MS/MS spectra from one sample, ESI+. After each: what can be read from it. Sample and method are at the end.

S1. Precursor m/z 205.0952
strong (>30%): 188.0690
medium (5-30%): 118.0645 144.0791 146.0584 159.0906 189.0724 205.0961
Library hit: Tryptophan; C11H12N2O2; [M+H]+; NC(Cc1c[nH]c2ccccc12)C(=O)O. The spectrum does not separate it from O=C(O)CNCc1c[nH]c2ccccc12. (Organoheterocyclic compounds > Indoles and derivatives). Retention time: 109 s.
Peak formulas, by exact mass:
  m/z 118.0645 C8H8N+ loss of C3H5NO2
  m/z 144.0791 C10H10N+ loss of CH3NO2
  m/z 146.0584 C9H8NO+ loss of C2H5NO
  m/z 159.0906 C10H11N2+ loss of CH2O2
  m/z 188.0690 C11H10NO2+ loss of NH3
  m/z 205.0961 C11H13N2O2+ precursor

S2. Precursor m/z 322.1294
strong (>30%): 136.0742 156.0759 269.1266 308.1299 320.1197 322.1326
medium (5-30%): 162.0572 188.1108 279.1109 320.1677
Unassigned. Retention time: 110 s.

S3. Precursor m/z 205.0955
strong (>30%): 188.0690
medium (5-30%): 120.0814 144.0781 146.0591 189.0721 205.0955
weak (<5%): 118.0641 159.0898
Tryptophan, C11H12N2O2, [M+H]+, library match (level 2). SMILES c1ccc2c(CC(N)C(=O)O)c[nH]c2c1 The isomer O=C(O)CNCc1c[nH]c2ccccc12 fits about as well. Belongs to Indoles and derivatives. Retention time: 110 s.
Peak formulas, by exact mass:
  m/z 118.0641 C8H8N+ loss of C3H5NO2
  m/z 146.0591 C9H8NO+ loss of C2H5NO
  m/z 159.0898 C10H11N2+ loss of CH2O2
  m/z 188.0690 C11H10NO2+ loss of NH3
  m/z 205.0955 C11H13N2O2+ precursor

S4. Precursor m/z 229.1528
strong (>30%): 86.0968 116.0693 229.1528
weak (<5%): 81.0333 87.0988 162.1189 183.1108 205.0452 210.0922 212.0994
Ion formula C11H21N2O3+; adduct and structure open. Likely class: Carboxylic acids and derivatives. May be an in-source fragment. Estimated probability 1.00. Retention time: 113 s.
Peak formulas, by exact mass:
  m/z 81.0333 C5H5O+
  m/z 86.0968 C5H12N+
  m/z 116.0693 C5H10NO2+
  m/z 183.1108 C9H15N2O2+ loss of C2H6O
  m/z 229.1528 C11H21N2O3+ precursor

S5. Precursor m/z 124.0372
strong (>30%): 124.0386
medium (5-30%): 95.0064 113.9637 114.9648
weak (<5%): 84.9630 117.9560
No annotation. Retention time: 125 s.

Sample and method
Source: Mus musculus
Instrument: maXis
Sample: method: reverse phase C18, ESI positive, maXis Impact HD; time: 11 months; antibiotics: none; strain: C57Bl/6; treatment: normal chow diet; health: NASH,lean, adenomas; material: feces; extract: ethanol-water (9:1); genotype: wild type
Dataset: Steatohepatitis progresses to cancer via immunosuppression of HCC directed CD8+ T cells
